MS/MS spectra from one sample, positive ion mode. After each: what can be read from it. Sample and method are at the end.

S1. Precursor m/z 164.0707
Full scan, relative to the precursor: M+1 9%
164.0704 , 12 <C9H10NO2+ precursor>; 136.0757 , 100 <C8H10NO+>; 108.0810 , 6 <C7H10N+>; 105.0451 , 6; 95.0493 , 36 <C6H7O+>;
93.0702 , 9 <C7H9+>; 93.0577 , 6; 91.0544 , 31 <C7H7+>; 77.0388 , 26 <C6H5+>; 51.0231 , 5 <C4H3+>
Call: Ion formula C9H10NO2+; adduct and structure open. Estimated probability 1.00. Observed at 452 s. CE 40.

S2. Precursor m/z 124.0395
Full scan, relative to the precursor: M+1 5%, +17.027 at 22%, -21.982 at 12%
124.0395 , 100 <C6H6NO2+ precursor>; 96.0446 , 60 <C5H6NO+>; 80.0497 , 74 <C5H6N+>; 79.0419 , 3; 78.0340 , 16 <C5H4N+>;
68.0498 , 2 <C4H6N+>; 53.0388 , 23 <C4H5+>; 51.0231 , 5
Call: C6H5NO2, seen as [M+H]+. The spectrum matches nicotinic acid, O=C(O)c1cccnc1 (MSI level 2). Alternative with the same formula: Isonicotinic acid (O=C(O)c1ccncc1). Class: Organoheterocyclic compounds / Pyridines and derivatives. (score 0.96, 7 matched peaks). Observed at 453 s. CE 40.

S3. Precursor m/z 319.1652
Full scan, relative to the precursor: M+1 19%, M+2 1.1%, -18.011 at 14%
194.0813 , 18 <C10H12NO3+>; 166.0864 , 68 <C9H12NO2+>; 148.0758 , 100 <C9H10NO+>; 135.0679 , 6; 134.0603 , 16 <C8H8NO+>;
132.0811 , 5 <C9H10N+>; 124.0759 , 6 <C7H10NO+>; 120.0812 , 6 <C8H10N+>; 107.0732 , 7; 106.0653 , 32 <C7H8N+>
Call: Ion C17H23N2O4+, likely [M+H]+ of C17H22N2O4; structure open. Estimated probability 0.86. Observed at 455 s. CE 40.

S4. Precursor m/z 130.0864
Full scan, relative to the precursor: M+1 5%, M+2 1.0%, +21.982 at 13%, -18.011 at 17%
130.0864 , 9 <C6H12NO2+ precursor>; 84.0810 , 100 <C5H10N+>; 82.0653 , 3; 71.0606 , 6; 60.0559 , 4;
56.0497 , 11 <C3H6N+>
Call: Ion C6H12NO2+, likely [M+H]+ of C6H11NO2; structure open. Class: Carboxylic acids and derivatives. Estimated probability 0.99. Observed at 456 s. CE 40.
Candidates for C6H11NO2 [M+H]+, with the chance of each: Pipecolic acid, O=C(O)C1CCCCN1, p=38% | cycloleucine, NC1(C(=O)O)CCCC1, p=4% | N-Methyl-L-proline, CN1CCCC1C(=O)O, p=4% | other, p=54%

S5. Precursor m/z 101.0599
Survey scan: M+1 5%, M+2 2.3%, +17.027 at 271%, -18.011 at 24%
101.0600 , 7 <C5H9O2+ precursor>; 83.0686 , 5; 76.8918 , 3; 59.0605 , 4; 59.0494 , 23 <C3H7O+>;
57.0532 , 14; 56.0580 , 6; 56.0498 , 9; 55.0545 , 100 <C4H7+>; 53.0389 , 4
Call: Ion C5H9O2+, likely [M+H]+ of C5H8O2; structure open. Estimated probability 0.98. Observed at 458 s. CE 40.
Candidates for C5H8O2 [M+H]+, with the chance of each: 5-valerolactone, O=C1CCCCO1, p=44% | Gamma-Valerolactone, CC1CCC(=O)O1, p=5% | other, p=51%

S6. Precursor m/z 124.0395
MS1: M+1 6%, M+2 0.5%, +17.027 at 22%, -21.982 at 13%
124.0394 , 100 <C6H6NO2+ precursor>; 96.0445 , 58 <C5H6NO+>; 80.0497 , 70 <C5H6N+>; 79.0417 , 3; 78.0340 , 16 <C5H4N+>;
68.0496 , 3 <C4H6N+>; 53.0388 , 20 <C4H5+>; 52.0184 , 3 <C3H2N+>; 51.0232 , 4
Call: Neutral formula C6H5NO2 ([M+H]+); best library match nicotinic acid, SMILES O=C(O)c1cccnc1. Ambiguous: Isonicotinic acid (O=C(O)c1ccncc1) fits too. Compound class: Organoheterocyclic compounds > Pyridines and derivatives. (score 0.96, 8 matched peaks). Observed at 462 s. CE 40.

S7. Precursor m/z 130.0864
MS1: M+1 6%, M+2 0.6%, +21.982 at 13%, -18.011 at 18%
130.0865 , 11 <C6H12NO2+ precursor>; 84.0810 , 100 <C5H10N+>; 82.0653 , 3; 71.0607 , 4; 67.0545 , 4 <C5H7+>;
60.0559 , 4; 56.0497 , 11 <C3H6N+>
Call: Ion C6H12NO2+, likely [M+H]+ of C6H11NO2; structure open. Class: Carboxylic acids and derivatives. Estimated probability 0.99. Observed at 465 s. CE 40.
Candidates for C6H11NO2 [M+H]+, with the chance of each: Pipecolic acid, O=C(O)C1CCCCN1, p=38% | cycloleucine, NC1(C(=O)O)CCCC1, p=4% | N-Methyl-L-proline, CN1CCCC1C(=O)O, p=4% | other, p=54%

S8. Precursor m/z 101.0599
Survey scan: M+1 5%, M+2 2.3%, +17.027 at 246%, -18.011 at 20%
59.0495 , 20 <C3H7O+>; 57.0530 , 15; 56.0579 , 4; 56.0498 , 9; 55.0835 , 3;
55.0545 , 100 <C4H7+>; 53.0391 , 4 <C4H5+>
Call: Ion C5H9O2+, likely [M+H]+ of C5H8O2; structure open. Estimated probability 0.99. Observed at 466 s. CE 40.
Candidates for C5H8O2 [M+H]+, with the chance of each: 5-valerolactone, O=C1CCCCO1, p=44% | Gamma-Valerolactone, CC1CCC(=O)O1, p=5% | other, p=51%

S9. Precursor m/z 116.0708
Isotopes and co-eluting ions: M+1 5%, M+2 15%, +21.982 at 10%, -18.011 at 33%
116.0709 , 11 <C5H10NO2+ precursor>; 98.0601 , 5 <C5H8NO+>; 70.0654 , 100 <C4H8N+>; 55.0181 , 8 <C3H3O+>
Call: Level 3: related to the [M+H]+ ion of 5-aminolevulinic acid, NCC(=O)CCC(=O)O, with -O (-15.9949 Da). That gives C5H9NO2 ([M+H]+). Suggests one oxygen fewer (a deoxy form). Treat the relationship as a lead only. Observed at 467 s. CE 40.

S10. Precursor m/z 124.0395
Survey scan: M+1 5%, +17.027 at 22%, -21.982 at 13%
124.0395 , 100 <C6H6NO2+ precursor>; 96.0446 , 58 <C5H6NO+>; 80.0498 , 71 <C5H6N+>; 79.0419 , 3; 78.0341 , 16 <C5H4N+>;
68.0499 , 3 <C4H6N+>; 53.0389 , 24 <C4H5+>; 52.0185 , 3 <C3H2N+>; 51.0232 , 5
Call: Neutral formula C6H5NO2 ([M+H]+); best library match nicotinic acid, SMILES c1ccncc1C(=O)O. Could also be Isonicotinic acid (O=C(O)c1ccncc1). Belongs to Pyridines and derivatives. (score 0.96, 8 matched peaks). Observed at 472 s. CE 40.

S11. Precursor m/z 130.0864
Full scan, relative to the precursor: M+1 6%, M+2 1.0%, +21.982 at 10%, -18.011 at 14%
130.0864 , 9 <C6H12NO2+ precursor>; 84.0810 , 100 <C5H10N+>; 71.0606 , 5; 60.0559 , 4; 56.0497 , 12 <C3H6N+>
Call: Ion C6H12NO2+, likely [M+H]+ of C6H11NO2; structure open. Class: Carboxylic acids and derivatives. Estimated probability 0.99. Observed at 473 s. CE 40.
Candidates for C6H11NO2 [M+H]+, with the chance of each: Pipecolic acid, O=C(O)C1CCCCN1, p=38% | cycloleucine, NC1(C(=O)O)CCCC1, p=4% | N-Methyl-L-proline, CN1CCCC1C(=O)O, p=4% | other, p=54%

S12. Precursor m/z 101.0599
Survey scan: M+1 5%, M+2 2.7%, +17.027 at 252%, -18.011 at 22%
101.0594 , 6 <C5H9O2+ precursor>; 83.0688 , 4; 83.0489 , 4; 59.0606 , 5; 59.0494 , 18 <C3H7O+>;
57.0532 , 13; 56.0580 , 4; 56.0498 , 11; 55.0545 , 100 <C4H7+>; 53.0391 , 4 <C4H5+>
Call: Ion C5H9O2+, likely [M+H]+ of C5H8O2; structure open. Estimated probability 0.99. Observed at 473 s. CE 40.
Candidates for C5H8O2 [M+H]+, with the chance of each: 5-valerolactone, O=C1CCCCO1, p=44% | Gamma-Valerolactone, CC1CCC(=O)O1, p=5% | other, p=51%

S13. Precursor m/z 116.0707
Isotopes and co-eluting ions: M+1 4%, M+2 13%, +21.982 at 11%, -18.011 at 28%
116.0707 , 11 <C5H10NO2+ precursor>; 98.0600 , 6 <C5H8NO+>; 70.0654 , 100 <C4H8N+>; 55.0181 , 9 <C3H3O+>
Call: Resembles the [M+H]+ spectrum of 5-aminolevulinic acid (NCC(=O)CCC(=O)O, m/z 132.0655); the precursor differs by -O. Likely C5H9NO2, observed as [M+H]+. Probably one oxygen fewer (a deoxy form); the site is not known. The scaffold is a hypothesis. Observed at 476 s. CE 40.

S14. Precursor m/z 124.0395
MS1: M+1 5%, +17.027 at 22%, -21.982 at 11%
124.0395 , 100 <C6H6NO2+ precursor>; 96.0447 , 64 <C5H6NO+>; 80.0497 , 73 <C5H6N+>; 79.0421 , 3; 78.0341 , 17 <C5H4N+>;
68.0498 , 3 <C4H6N+>; 53.0389 , 21 <C4H5+>; 52.0184 , 3 <C3H2N+>; 51.0232 , 4
Call: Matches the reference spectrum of nicotinic acid. Formula C6H5NO2, ion [M+H]+, structure O=C(O)c1cccnc1. The spectrum does not separate it from Isonicotinic acid (O=C(O)c1ccncc1). Belongs to Organoheterocyclic compounds / Pyridines and derivatives. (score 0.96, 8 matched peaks). Observed at 479 s. CE 40.

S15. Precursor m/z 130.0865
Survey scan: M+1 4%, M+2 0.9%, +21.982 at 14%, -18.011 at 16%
130.0864 , 10 <C6H12NO2+ precursor>; 84.0810 , 100 <C5H10N+>; 82.0654 , 3; 71.0606 , 4; 67.0545 , 3;
60.0559 , 3; 56.0497 , 12 <C3H6N+>
Call: Ion C6H12NO2+, likely [M+H]+ of C6H11NO2; structure open. Class: Carboxylic acids and derivatives. Estimated probability 0.99. Observed at 481 s. CE 40.
Candidates for C6H11NO2 [M+H]+, with the chance of each: Pipecolic acid, O=C(O)C1CCCCN1, p=38% | cycloleucine, NC1(C(=O)O)CCCC1, p=4% | N-Methyl-L-proline, CN1CCCC1C(=O)O, p=4% | other, p=54%

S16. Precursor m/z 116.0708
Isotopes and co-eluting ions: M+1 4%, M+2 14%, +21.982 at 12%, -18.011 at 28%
116.0708 , 11 <C5H10NO2+ precursor>; 98.0602 , 5 <C5H8NO+>; 70.0654 , 100 <C4H8N+>; 55.0181 , 10 <C3H3O+>; 53.0390 , 3
Call: Ion C5H10NO2+, likely [M+H]+ of C5H9NO2; structure open. Estimated probability 0.93. Observed at 484 s. CE 40.
Candidates for C5H9NO2 [M+H]+, with the chance of each: Proline, O=C(O)C1CCCN1, p=48% | 4-iminopentanoic acid, CC(=N)CCC(=O)O, p=6% | other, p=46%

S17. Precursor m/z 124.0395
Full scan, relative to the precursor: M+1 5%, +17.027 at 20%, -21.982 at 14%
124.0395 , 100 <C6H6NO2+ precursor>; 96.0446 , 71 <C5H6NO+>; 80.0497 , 71 <C5H6N+>; 79.0420 , 4; 78.0340 , 5 <C5H4N+>;
68.0498 , 5 <C4H6N+>; 53.0389 , 21 <C4H5+>; 51.0232 , 4
Call: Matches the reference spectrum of nicotinic acid. Formula C6H5NO2, ion [M+H]+, structure O=C(O)c1cccnc1. Alternative with the same formula: Isonicotinic acid (O=C(O)c1ccncc1). Compound class: Organoheterocyclic compounds > Pyridines and derivatives. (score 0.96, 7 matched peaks). Observed at 487 s. CE 40.

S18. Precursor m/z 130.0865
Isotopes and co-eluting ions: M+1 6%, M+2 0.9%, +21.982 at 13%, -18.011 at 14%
130.0863 , 10 <C6H12NO2+ precursor>; 95.0494 , 7 <C6H7O+>; 84.0810 , 100 <C5H10N+>; 71.0605 , 4; 67.0545 , 3;
60.0559 , 4; 56.0497 , 11 <C3H6N+>
Call: Ion C6H12NO2+, likely [M+H]+ of C6H11NO2; structure open. Class: Carboxylic acids and derivatives. Estimated probability 0.99. Observed at 489 s. CE 40.
Candidates for C6H11NO2 [M+H]+, with the chance of each: Pipecolic acid, O=C(O)C1CCCCN1, p=38% | cycloleucine, NC1(C(=O)O)CCCC1, p=4% | N-Methyl-L-proline, CN1CCCC1C(=O)O, p=4% | other, p=54%

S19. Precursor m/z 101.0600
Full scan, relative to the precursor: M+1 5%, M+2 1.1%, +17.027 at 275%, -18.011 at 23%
101.0599 , 7 <C5H9O2+ precursor>; 59.0608 , 5; 59.0494 , 23 <C3H7O+>; 57.0533 , 16; 56.0579 , 5;
56.0497 , 8; 55.0545 , 100 <C4H7+>; 53.0389 , 5 <C4H5+>
Call: Ion C5H9O2+, likely [M+H]+ of C5H8O2; structure open. Estimated probability 0.98. Observed at 489 s. CE 40.
Candidates for C5H8O2 [M+H]+, with the chance of each: 5-valerolactone, O=C1CCCCO1, p=44% | Gamma-Valerolactone, CC1CCC(=O)O1, p=5% | other, p=51%

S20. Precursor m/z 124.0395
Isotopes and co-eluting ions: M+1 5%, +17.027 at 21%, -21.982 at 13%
124.0394 , 100 <C6H6NO2+ precursor>; 96.0446 , 68 <C5H6NO+>; 80.0497 , 69 <C5H6N+>; 79.0546 , 2; 79.0420 , 3;
78.0340 , 5 <C5H4N+>; 68.0497 , 5 <C4H6N+>; 53.0388 , 19 <C4H5+>; 51.0232 , 4
Call: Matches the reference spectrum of nicotinic acid. Formula C6H5NO2, ion [M+H]+, structure O=C(O)c1cccnc1. The isomer Isonicotinic acid (O=C(O)c1ccncc1) fits about as well. Compound class: Organoheterocyclic compounds > Pyridines and derivatives. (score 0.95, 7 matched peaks). Observed at 494 s. CE 40.

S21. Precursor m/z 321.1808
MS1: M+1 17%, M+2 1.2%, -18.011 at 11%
196.0971 , 6 <C10H14NO3+>; 178.0863 , 18 <C10H12NO2+>; 168.1019 , 38 <C9H14NO2+>; 150.0915 , 52 <C9H12NO+>; 136.0758 , 32 <C8H10NO+>;
126.0914 , 17 <C7H12NO+>; 122.0967 , 4; 108.0810 , 100 <C7H10N+>; 83.0858 , 21 <C6H11+>; 55.0545 , 59 <C4H7+>
Call: Ion C17H25N2O4+, likely [M+H]+ of C17H24N2O4; structure open. Estimated probability 0.88. Observed at 496 s. CE 40.

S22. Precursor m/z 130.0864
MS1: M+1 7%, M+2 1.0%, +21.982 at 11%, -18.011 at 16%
130.0865 , 11 <C6H12NO2+ precursor>; 84.0810 , 100 <C5H10N+>; 82.0654 , 3; 71.0607 , 5; 67.0545 , 3;
60.0559 , 4; 56.0498 , 11 <C3H6N+>
Call: Ion C6H12NO2+, likely [M+H]+ of C6H11NO2; structure open. Class: Carboxylic acids and derivatives. Estimated probability 0.99. Observed at 496 s. CE 40.
Candidates for C6H11NO2 [M+H]+, with the chance of each: Pipecolic acid, O=C(O)C1CCCCN1, p=38% | cycloleucine, NC1(C(=O)O)CCCC1, p=4% | N-Methyl-L-proline, CN1CCCC1C(=O)O, p=4% | other, p=54%

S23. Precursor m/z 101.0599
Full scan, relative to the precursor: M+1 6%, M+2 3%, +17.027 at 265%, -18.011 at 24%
101.0599 , 8 <C5H9O2+ precursor>; 83.0689 , 4; 59.0607 , 6; 59.0494 , 23 <C3H7O+>; 57.0531 , 18;
56.0499 , 9; 55.0545 , 100 <C4H7+>; 53.0388 , 5 <C4H5+>
Call: Ion C5H9O2+, likely [M+H]+ of C5H8O2; structure open. Estimated probability 0.99. Observed at 496 s. CE 40.
Candidates for C5H8O2 [M+H]+, with the chance of each: 5-valerolactone, O=C1CCCCO1, p=44% | Gamma-Valerolactone, CC1CCC(=O)O1, p=5% | other, p=51%

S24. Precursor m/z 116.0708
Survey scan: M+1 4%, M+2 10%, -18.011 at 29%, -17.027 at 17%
116.0709 , 11 <C5H10NO2+ precursor>; 98.0601 , 5 <C5H8NO+>; 70.0654 , 100 <C4H8N+>; 55.0180 , 8 <C3H3O+>
Call: Ion C5H10NO2+, likely [M+H]+ of C5H9NO2; structure open. Estimated probability 0.93. Observed at 497 s. CE 40.
Candidates for C5H9NO2 [M+H]+, with the chance of each: Proline, O=C(O)C1CCCN1, p=48% | 4-iminopentanoic acid, CC(=N)CCC(=O)O, p=6% | other, p=46%

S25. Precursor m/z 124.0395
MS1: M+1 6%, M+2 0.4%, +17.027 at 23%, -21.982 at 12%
124.0395 , 100 <C6H6NO2+ precursor>; 96.0446 , 69 <C5H6NO+>; 80.0497 , 73 <C5H6N+>; 79.0419 , 4; 78.0341 , 5 <C5H4N+>;
68.0498 , 5 <C4H6N+>; 53.0389 , 20 <C4H5+>; 52.0185 , 2 <C3H2N+>; 51.0232 , 4
Call: [M+H]+ of nicotinic acid (C6H5NO2); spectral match. O=C(O)c1cccnc1 Alternative with the same formula: Isonicotinic acid (O=C(O)c1ccncc1). (Organoheterocyclic compounds / Pyridines and derivatives). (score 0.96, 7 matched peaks). Observed at 502 s. CE 40.

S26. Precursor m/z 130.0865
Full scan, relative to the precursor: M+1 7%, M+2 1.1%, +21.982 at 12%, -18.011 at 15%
130.0864 , 9 <C6H12NO2+ precursor>; 84.0810 , 100 <C5H10N+>; 71.0606 , 6; 60.0559 , 4; 56.0498 , 12 <C3H6N+>
Call: Ion C6H12NO2+, likely [M+H]+ of C6H11NO2; structure open. Class: Carboxylic acids and derivatives. Estimated probability 0.99. Observed at 503 s. CE 40.
Candidates for C6H11NO2 [M+H]+, with the chance of each: Pipecolic acid, O=C(O)C1CCCCN1, p=38% | cycloleucine, NC1(C(=O)O)CCCC1, p=4% | N-Methyl-L-proline, CN1CCCC1C(=O)O, p=4% | other, p=54%

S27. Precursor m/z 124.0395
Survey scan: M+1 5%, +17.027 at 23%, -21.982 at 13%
124.0395 , 100 <C6H6NO2+ precursor>; 96.0446 , 65 <C5H6NO+>; 80.0497 , 69 <C5H6N+>; 79.0420 , 3; 78.0341 , 4 <C5H4N+>;
68.0498 , 4 <C4H6N+>; 53.0389 , 19 <C4H5+>; 52.0185 , 2 <C3H2N+>; 51.0232 , 4
Call: C6H5NO2, seen as [M+H]+. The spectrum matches nicotinic acid, O=C(O)c1cccnc1 (MSI level 2). Alternative with the same formula: Isonicotinic acid (O=C(O)c1ccncc1). Belongs to Pyridines and derivatives. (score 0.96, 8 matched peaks). Observed at 509 s. CE 40.

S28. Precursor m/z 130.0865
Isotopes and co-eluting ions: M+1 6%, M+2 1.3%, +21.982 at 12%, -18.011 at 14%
130.0866 , 10 <C6H12NO2+ precursor>; 84.0810 , 100 <C5H10N+>; 84.0448 , 3; 71.0607 , 5; 67.0545 , 3;
60.0559 , 5; 56.0498 , 14 <C3H6N+>
Call: Ion C6H12NO2+, likely [M+H]+ of C6H11NO2; structure open. Class: Carboxylic acids and derivatives. Estimated probability 0.99. Observed at 511 s. CE 40.
Candidates for C6H11NO2 [M+H]+, with the chance of each: Pipecolic acid, O=C(O)C1CCCCN1, p=38% | cycloleucine, NC1(C(=O)O)CCCC1, p=4% | N-Methyl-L-proline, CN1CCCC1C(=O)O, p=4% | other, p=54%

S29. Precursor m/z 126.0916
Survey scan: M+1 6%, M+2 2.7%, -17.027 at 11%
126.0915 , 100 <C7H12NO+ precursor>; 97.0524 , 31; 96.0446 , 57 <C5H6NO+>; 84.9599 , 28; 81.0701 , 35 <C6H9+>;
80.0497 , 33 <C5H6N+>; 79.0544 , 20 <C6H7+>; 56.9650 , 25; 55.0545 , 58 <C4H7+>; 53.0388 , 40 <C4H5+>
Call: Ion formula C7H12NO+; adduct and structure open. Estimated probability 1.00. Observed at 512 s. CE 40.

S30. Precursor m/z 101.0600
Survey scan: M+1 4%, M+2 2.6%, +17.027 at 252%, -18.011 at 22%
101.0597 , 5 <C5H9O2+ precursor>; 83.0686 , 3; 59.0608 , 4; 59.0493 , 21 <C3H7O+>; 57.0531 , 16;
56.0580 , 4; 56.0497 , 8; 55.0545 , 100 <C4H7+>
Call: Ion C5H9O2+, likely [M+H]+ of C5H8O2; structure open. Estimated probability 0.98. Observed at 512 s. CE 40.
Candidates for C5H8O2 [M+H]+, with the chance of each: 5-valerolactone, O=C1CCCCO1, p=44% | Gamma-Valerolactone, CC1CCC(=O)O1, p=5% | other, p=51%

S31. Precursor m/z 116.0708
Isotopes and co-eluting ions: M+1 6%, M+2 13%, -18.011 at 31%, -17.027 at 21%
116.0707 , 13 <C5H10NO2+ precursor>; 98.0602 , 5 <C5H8NO+>; 70.0654 , 100 <C4H8N+>; 55.0181 , 10 <C3H3O+>; 53.0387 , 4 <C4H5+>
Call: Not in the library, but it fragments like 5-aminolevulinic acid (NCC(=O)CCC(=O)O) offset by -15.9949 = -O. So [M+H]+ of C5H9NO2. The scaffold is a hypothesis. Observed at 512 s. CE 40.

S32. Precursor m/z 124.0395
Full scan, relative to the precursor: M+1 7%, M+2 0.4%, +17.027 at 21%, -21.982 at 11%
124.0395 , 100 <C6H6NO2+ precursor>; 96.0446 , 71 <C5H6NO+>; 80.0497 , 75 <C5H6N+>; 79.0419 , 3; 78.0339 , 5 <C5H4N+>;
68.0499 , 5 <C4H6N+>; 53.0389 , 20 <C4H5+>; 52.0186 , 3 <C3H2N+>; 51.0232 , 4
Call: Putatively nicotinic acid (C6H5NO2, [M+H]+): O=C(O)c1cccnc1 The isomer Isonicotinic acid (O=C(O)c1ccncc1) fits about as well. Belongs to Pyridines and derivatives. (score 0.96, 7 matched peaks). Observed at 517 s. CE 40.

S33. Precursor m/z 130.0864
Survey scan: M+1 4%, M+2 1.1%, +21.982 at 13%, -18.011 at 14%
130.0864 , 9 <C6H12NO2+ precursor>; 84.0810 , 100 <C5H10N+>; 82.0656 , 3; 71.0607 , 5; 60.0559 , 4;
56.0497 , 13 <C3H6N+>
Call: Ion C6H12NO2+, likely [M+H]+ of C6H11NO2; structure open. Class: Carboxylic acids and derivatives. Estimated probability 0.99. Observed at 518 s. CE 40.
Candidates for C6H11NO2 [M+H]+, with the chance of each: Pipecolic acid, O=C(O)C1CCCCN1, p=38% | cycloleucine, NC1(C(=O)O)CCCC1, p=4% | N-Methyl-L-proline, CN1CCCC1C(=O)O, p=4% | other, p=54%

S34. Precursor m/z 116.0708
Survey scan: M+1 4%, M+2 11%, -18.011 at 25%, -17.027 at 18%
116.0710 , 11 <C5H10NO2+ precursor>; 98.0603 , 6 <C5H8NO+>; 70.0654 , 100 <C4H8N+>; 55.0181 , 10 <C3H3O+>; 53.0389 , 3 <C4H5+>
Call: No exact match. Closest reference: 5-aminolevulinic acid, NCC(=O)CCC(=O)O ([M+H]+ 132.0655), shifted by -15.9949 (-O). Formula C5H9NO2, [M+H]+. Reads as one oxygen fewer (a deoxy form). The link is tentative. Observed at 519 s. CE 40.

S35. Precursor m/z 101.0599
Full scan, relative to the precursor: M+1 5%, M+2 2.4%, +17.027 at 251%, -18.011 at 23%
101.0599 , 7 <C5H9O2+ precursor>; 83.0684 , 4; 83.0495 , 3; 59.0608 , 7; 59.0493 , 18 <C3H7O+>;
57.0532 , 10; 56.0498 , 8; 55.0545 , 100 <C4H7+>; 53.0389 , 5 <C4H5+>
Call: Ion C5H9O2+, likely [M+H]+ of C5H8O2; structure open. Estimated probability 0.99. Observed at 521 s. CE 40.
Candidates for C5H8O2 [M+H]+, with the chance of each: 5-valerolactone, O=C1CCCCO1, p=44% | Gamma-Valerolactone, CC1CCC(=O)O1, p=5% | other, p=51%

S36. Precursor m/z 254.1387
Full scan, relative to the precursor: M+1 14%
238.2561 , 36; 191.1066 , 89 <C12H15O2+>; 163.0758 , 59 <C10H11O2+>; 145.1013 , 63 <C11H13+>; 118.9259 , 29;
117.0702 , 100 <C9H9+>; 107.0497 , 37 <C7H7O+>; 91.0545 , 51 <C7H7+ benzyl/tropylium>; 56.9173 , 33; 55.0546 , 39 <C4H7+>
Call: [M+NH4]+ of C13H16O4: Ibuprofen carboxy acid, CC(Cc1ccc(C(C)C(=O)O)cc1)C(=O)O. Class: Phenylpropanoic acids. Estimated probability 0.96. Observed at 523 s. CE 40.
Candidates for C13H16O4 [M+NH4]+, with the chance of each: Ibuprofen carboxy acid, CC(Cc1ccc(C(C)C(=O)O)cc1)C(=O)O, p=96% | other, p=4%

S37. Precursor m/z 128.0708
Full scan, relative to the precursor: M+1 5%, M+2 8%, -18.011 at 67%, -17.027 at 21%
128.0709 , 53 <C6H10NO2+ precursor>; 110.0603 , 13 <C6H8NO+>; 100.0757 , 22 <C5H10NO+>; 82.0654 , 100 <C5H8N+>; 67.0419 , 13;
58.0655 , 8 <C3H8N+>; 56.0497 , 17 <C3H6N+>; 55.0545 , 80 <C4H7+>; 54.0341 , 10 <C3H4N+>; 53.0388 , 9 <C4H5+>
Call: Ion formula C6H10NO2+; adduct and structure open. Estimated probability 1.00. Observed at 523 s. CE 40.

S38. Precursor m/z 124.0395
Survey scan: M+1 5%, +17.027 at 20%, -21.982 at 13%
124.0395 , 100 <C6H6NO2+ precursor>; 96.0447 , 70 <C5H6NO+>; 80.0498 , 67 <C5H6N+>; 79.0418 , 3; 78.0341 , 5 <C5H4N+>;
68.0497 , 4 <C4H6N+>; 53.0389 , 22 <C4H5+>; 52.0184 , 3 <C3H2N+>; 51.0232 , 3
Call: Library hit: nicotinic acid; C6H5NO2; [M+H]+; O=C(O)c1cccnc1. Could also be Isonicotinic acid (O=C(O)c1ccncc1). Class: Organoheterocyclic compounds > Pyridines and derivatives. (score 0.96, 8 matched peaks). Observed at 524 s. CE 40.

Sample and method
Species: Homo sapiens
Mass spectrometer: Thermo Fusion Tribrid Orbitrap
Sample: material: feces; extract: 80% methanol with 0.1% formic acid; treatment: defined diet; chromatography: Reversed phase; BEH C18 column (2.1 × 100 mm, 1.7 µm particle size; )
Data set: Global profiling for human feces
Accession: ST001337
